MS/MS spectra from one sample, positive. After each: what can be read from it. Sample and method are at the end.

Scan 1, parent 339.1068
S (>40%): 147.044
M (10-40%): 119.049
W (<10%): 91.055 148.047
C16H18O8, seen as [M+H]+. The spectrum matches 1,3,4-trihydroxy-5-[(E)-3-(4-hydroxyphenyl)prop-2-enoyl]oxycyclohexane-1-carboxylic acid, O=C(C=Cc1ccc(O)cc1)OC1CC(O)(C(=O)O)CC(O)C1O (MSI level 2). Ambiguous: 4-P-Coumaroylquinic acid (O=C(C=Cc1ccc(O)cc1)OC1C(O)CC(O)(C(=O)O)CC1O) fits too. (Organic oxygen compounds > Organooxygen compounds). Energy setting: 27.5.
Peaks:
- 147.044 = C9H7O2+
- 119.049 = C8H7O+
- 91.055 = C7H7+

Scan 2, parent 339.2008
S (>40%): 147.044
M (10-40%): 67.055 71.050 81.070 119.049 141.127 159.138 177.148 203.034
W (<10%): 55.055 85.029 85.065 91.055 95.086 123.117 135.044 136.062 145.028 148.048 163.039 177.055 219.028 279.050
Likely formula C15H30O8 ([M+H]+, ion C15H31O8+). Likely class: Fatty Acyls. Energy setting: 27.5.
Peaks:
- 177.148 = C9H21O3+
- 177.055 = C10H9O3+
- 163.039 = C9H7O3+
- 159.138 = C9H19O2+
- 147.044 = C9H7O2+
- 141.127 = C9H17O+
- 123.117 = C9H15+
- 119.049 = C8H7O+
- 91.055 = C7H7+
- 85.065 = C5H9O+
- 81.070 = C6H9+
- 71.050 = C4H7O+
- 67.055 = C5H7+

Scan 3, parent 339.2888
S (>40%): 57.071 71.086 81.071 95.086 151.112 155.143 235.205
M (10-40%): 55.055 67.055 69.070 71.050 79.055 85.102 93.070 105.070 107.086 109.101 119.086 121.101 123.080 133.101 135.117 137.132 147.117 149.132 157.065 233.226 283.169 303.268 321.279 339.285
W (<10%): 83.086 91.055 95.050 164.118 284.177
Ion formula C21H39O3+; adduct and structure open. Energy setting: 27.5.
Peaks:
- 321.279 = C21H37O2+ loss of H2O
- 303.268 = C21H35O+ loss of 2 H2O
- 235.205 = C16H27O+
- 233.226 = C17H29+
- 155.143 = C10H19O+
- 151.112 = C10H15O+
- 149.132 = C11H17+
- 147.117 = C11H15+
- 137.132 = C10H17+
- 135.117 = C10H15+
- 133.101 = C10H13+
- 123.080 = C8H11O+
- 121.101 = C9H13+
- 119.086 = C9H11+
- 109.101 = C8H13+
- 107.086 = C8H11+
- 105.070 = C8H9+
- 95.086 = C7H11+
- 95.050 = C6H7O+
- 93.070 = C7H9+
- 91.055 = C7H7+
- 85.102 = C6H13+
- 83.086 = C6H11+
- 81.071 = C6H9+
- 79.055 = C6H7+
- 71.086 = C5H11+
- 71.050 = C4H7O+
- 69.070 = C5H9+
- 67.055 = C5H7+
- 57.071 = C4H9+
- 55.055 = C4H7+

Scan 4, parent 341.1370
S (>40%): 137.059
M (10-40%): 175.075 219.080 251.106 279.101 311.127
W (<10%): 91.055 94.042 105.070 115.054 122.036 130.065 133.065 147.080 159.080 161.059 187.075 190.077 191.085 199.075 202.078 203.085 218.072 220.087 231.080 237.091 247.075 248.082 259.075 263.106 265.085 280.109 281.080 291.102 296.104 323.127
Ion formula C20H21O5+; adduct and structure open. Energy setting: 27.5.
Peaks:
- 311.127 = C19H19O4+ loss of CH2O
- 291.102 = C19H15O3+ loss of CH6O2
- 279.101 = C18H15O3+ loss of C2H6O2
- 263.106 = C18H15O2+ loss of C2H6O3
- 251.106 = C17H15O2+ loss of C3H6O3
- 247.075 = C17H11O2+ loss of C3H10O3
- 219.080 = C16H11O+
- 203.085 = C16H11+
- 199.075 = C13H11O2+
- 191.085 = C15H11+
- 187.075 = C12H11O2+
- 175.075 = C11H11O2+
- 161.059 = C10H9O2+
- 137.059 = C8H9O2+
- 133.065 = C9H9O+
- 105.070 = C8H9+
- 91.055 = C7H7+

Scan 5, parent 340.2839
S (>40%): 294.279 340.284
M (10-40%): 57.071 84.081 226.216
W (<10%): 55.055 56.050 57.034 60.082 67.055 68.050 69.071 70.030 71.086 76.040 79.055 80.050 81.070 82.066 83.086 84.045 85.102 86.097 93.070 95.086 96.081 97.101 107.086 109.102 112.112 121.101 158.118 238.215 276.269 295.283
Likely formula C20H37NO3 ([M+H]+, ion C20H38NO3+). Energy setting: 27.5.
Peaks:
- 340.284 = C20H38NO3+ (precursor)
- 294.279 = C19H36NO+ loss of CH2O2
- 276.269 = C19H34N+ loss of CH2O2 + H2O
- 226.216 = C14H28NO+
- 158.118 = C8H16NO2+
- 112.112 = C7H14N+
- 109.102 = C8H13+
- 97.101 = C7H13+
- 95.086 = C7H11+
- 93.070 = C7H9+
- 86.097 = C5H12N+
- 85.102 = C6H13+
- 84.081 = C5H10N+
- 83.086 = C6H11+
- 82.066 = C5H8N+
- 81.070 = C6H9+
- 71.086 = C5H11+
- 69.071 = C5H9+
- 67.055 = C5H7+
- 60.082 = C3H10N+
- 57.071 = C4H9+
- 56.050 = C3H6N+
- 55.055 = C4H7+

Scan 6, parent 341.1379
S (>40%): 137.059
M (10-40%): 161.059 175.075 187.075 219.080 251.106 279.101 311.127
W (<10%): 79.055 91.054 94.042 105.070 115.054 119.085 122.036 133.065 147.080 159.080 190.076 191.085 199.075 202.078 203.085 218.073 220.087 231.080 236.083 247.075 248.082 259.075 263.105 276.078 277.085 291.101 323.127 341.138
Ion formula C20H21O5+; adduct and structure open. Energy setting: 27.5.
Peaks:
- 341.138 = C20H21O5+ (precursor)
- 323.127 = C20H19O4+ loss of H2O
- 311.127 = C19H19O4+ loss of CH2O
- 291.101 = C19H15O3+ loss of CH6O2
- 279.101 = C18H15O3+ loss of C2H6O2
- 259.075 = C18H11O2+ loss of C2H10O3
- 251.106 = C17H15O2+ loss of C3H6O3
- 247.075 = C17H11O2+ loss of C3H10O3
- 231.080 = C17H11O+
- 219.080 = C16H11O+
- 203.085 = C16H11+
- 199.075 = C13H11O2+
- 191.085 = C15H11+
- 187.075 = C12H11O2+
- 175.075 = C11H11O2+
- 161.059 = C10H9O2+
- 137.059 = C8H9O2+
- 133.065 = C9H9O+
- 105.070 = C8H9+

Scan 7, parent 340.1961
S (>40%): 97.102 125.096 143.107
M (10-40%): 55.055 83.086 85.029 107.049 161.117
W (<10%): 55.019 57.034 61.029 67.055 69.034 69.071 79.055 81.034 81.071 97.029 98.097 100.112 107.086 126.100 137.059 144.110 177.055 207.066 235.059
Likely formula C14H26O8 ([M+NH4]+, ion C14H30NO8+). Likely class: Fatty Acyls. Energy setting: 27.5.
Peaks:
- 161.117 = C8H17O3+
- 143.107 = C8H15O2+
- 137.059 = C8H9O2+
- 125.096 = C8H13O+
- 107.086 = C8H11+
- 107.049 = C7H7O+
- 97.102 = C7H13+
- 85.029 = C4H5O2+
- 83.086 = C6H11+
- 81.071 = C6H9+
- 69.071 = C5H9+
- 69.034 = C4H5O+
- 67.055 = C5H7+
- 55.055 = C4H7+

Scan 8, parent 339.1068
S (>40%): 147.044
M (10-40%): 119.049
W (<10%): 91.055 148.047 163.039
Ion formula C16H19O8+; adduct and structure open. Energy setting: 27.5.
Peaks:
- 147.044 = C9H7O2+
- 119.049 = C8H7O+
- 91.055 = C7H7+

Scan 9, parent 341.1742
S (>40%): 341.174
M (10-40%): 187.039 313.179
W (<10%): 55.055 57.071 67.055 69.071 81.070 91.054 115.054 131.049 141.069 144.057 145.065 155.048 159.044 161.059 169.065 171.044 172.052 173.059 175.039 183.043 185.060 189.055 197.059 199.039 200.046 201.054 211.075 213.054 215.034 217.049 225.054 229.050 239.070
Ion formula C21H25O4+; adduct and structure open. Energy setting: 27.5.
Peaks:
- 341.174 = C21H25O4+ (precursor)
- 313.179 = C20H25O3+ loss of CO
- 239.070 = C15H11O3+
- 229.050 = C13H9O4+
- 225.054 = C14H9O3+
- 217.049 = C12H9O4+
- 215.034 = C12H7O4+
- 213.054 = C13H9O3+
- 211.075 = C14H11O2+
- 201.054 = C12H9O3+
- 200.046 = C12H8O3+•
- 199.039 = C12H7O3+
- 197.059 = C13H9O2+
- 189.055 = C11H9O3+
- 187.039 = C11H7O3+
- 185.060 = C12H9O2+
- 183.043 = C12H7O2+
- 175.039 = C10H7O3+
- 173.059 = C11H9O2+
- 172.052 = C11H8O2+•
- 171.044 = C11H7O2+
- 169.065 = C12H9O+
- 161.059 = C10H9O2+
- 159.044 = C10H7O2+
- 145.065 = C10H9O+
- 144.057 = C10H8O+•
- 141.069 = C11H9+
- 131.049 = C9H7O+
- 115.054 = C9H7+
- 91.054 = C7H7+
- 81.070 = C6H9+
- 69.071 = C5H9+
- 67.055 = C5H7+
- 57.071 = C4H9+
- 55.055 = C4H7+

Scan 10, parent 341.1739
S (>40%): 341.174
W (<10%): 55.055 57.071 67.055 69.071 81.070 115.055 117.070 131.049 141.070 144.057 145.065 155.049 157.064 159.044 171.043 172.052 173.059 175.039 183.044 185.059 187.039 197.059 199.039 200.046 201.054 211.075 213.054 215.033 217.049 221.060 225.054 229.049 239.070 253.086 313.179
Ion formula C21H25O4+; adduct and structure open. Energy setting: 27.5.
Peaks:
- 341.174 = C21H25O4+ (precursor)
- 313.179 = C20H25O3+ loss of CO
- 253.086 = C16H13O3+ loss of C5H12O
- 239.070 = C15H11O3+
- 229.049 = C13H9O4+
- 225.054 = C14H9O3+
- 217.049 = C12H9O4+
- 213.054 = C13H9O3+
- 211.075 = C14H11O2+
- 201.054 = C12H9O3+
- 200.046 = C12H8O3+•
- 199.039 = C12H7O3+
- 197.059 = C13H9O2+
- 187.039 = C11H7O3+
- 185.059 = C12H9O2+
- 183.044 = C12H7O2+
- 175.039 = C10H7O3+
- 173.059 = C11H9O2+
- 172.052 = C11H8O2+•
- 171.043 = C11H7O2+
- 159.044 = C10H7O2+
- 157.064 = C11H9O+
- 155.049 = C11H7O+
- 145.065 = C10H9O+
- 144.057 = C10H8O+•
- 141.070 = C11H9+
- 131.049 = C9H7O+
- 117.070 = C9H9+
- 115.055 = C9H7+
- 81.070 = C6H9+
- 69.071 = C5H9+
- 67.055 = C5H7+
- 57.071 = C4H9+
- 55.055 = C4H7+

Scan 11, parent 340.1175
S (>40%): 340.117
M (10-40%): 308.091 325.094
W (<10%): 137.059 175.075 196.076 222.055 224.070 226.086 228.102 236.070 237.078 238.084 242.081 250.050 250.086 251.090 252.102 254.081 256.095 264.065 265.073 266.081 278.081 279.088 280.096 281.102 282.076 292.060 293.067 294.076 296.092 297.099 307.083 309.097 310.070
Ion formula C19H18NO5+; adduct and structure open. Energy setting: 27.5.
Peaks:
- 340.117 = C19H18NO5+ (precursor)
- 325.094 = C18H15NO5+•
- 308.091 = C18H14NO4+ loss of CH4O
- 307.083 = C18H13NO4+•
- 297.099 = C17H15NO4+•
- 296.092 = C17H14NO4+ loss of C2H4O
- 294.076 = C17H12NO4+ loss of C2H6O
- 292.060 = C17H10NO4+ loss of C2H8O
- 282.076 = C16H12NO4+ loss of C3H6O
- 280.096 = C17H14NO3+ loss of C2H4O2
- 279.088 = C17H13NO3+•
- 278.081 = C17H12NO3+ loss of C2H6O2
- 266.081 = C16H12NO3+ loss of C3H6O2
- 265.073 = C16H11NO3+•
- 264.065 = C16H10NO3+ loss of C3H8O2
- 254.081 = C15H12NO3+ loss of C4H6O2
- 252.102 = C16H14NO2+ loss of C3H4O3
- 250.086 = C16H12NO2+ loss of C3H6O3
- 237.078 = C15H11NO2+•
- 236.070 = C15H10NO2+
- 228.102 = C14H14NO2+
- 224.070 = C14H10NO2+
- 222.055 = C14H8NO2+
- 196.076 = C13H10NO+
- 137.059 = C8H9O2+

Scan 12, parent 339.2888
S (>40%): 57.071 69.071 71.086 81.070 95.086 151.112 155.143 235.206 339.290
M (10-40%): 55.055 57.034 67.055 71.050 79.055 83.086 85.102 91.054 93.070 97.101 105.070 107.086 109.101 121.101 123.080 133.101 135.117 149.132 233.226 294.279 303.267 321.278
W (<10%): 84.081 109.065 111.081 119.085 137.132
Ion formula C21H39O3+; adduct and structure open. Energy setting: 27.5.
Peaks:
- 339.290 = C21H39O3+ (precursor)
- 321.278 = C21H37O2+ loss of H2O
- 235.206 = C16H27O+
- 155.143 = C10H19O+
- 151.112 = C10H15O+
- 149.132 = C11H17+
- 137.132 = C10H17+
- 135.117 = C10H15+
- 133.101 = C10H13+
- 123.080 = C8H11O+
- 121.101 = C9H13+
- 119.085 = C9H11+
- 111.081 = C7H11O+
- 109.101 = C8H13+
- 109.065 = C7H9O+
- 107.086 = C8H11+
- 105.070 = C8H9+
- 97.101 = C7H13+
- 95.086 = C7H11+
- 93.070 = C7H9+
- 91.054 = C7H7+
- 85.102 = C6H13+
- 83.086 = C6H11+
- 81.070 = C6H9+
- 79.055 = C6H7+
- 71.086 = C5H11+
- 71.050 = C4H7O+
- 69.071 = C5H9+
- 67.055 = C5H7+
- 57.071 = C4H9+
- 57.034 = C3H5O+
- 55.055 = C4H7+

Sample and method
Source given for the study: Houttuynia cordata
Instrument: Q Exactive
Project: Reference metabolome of Houttuynia cordata, several tissues, redundant spectra removed
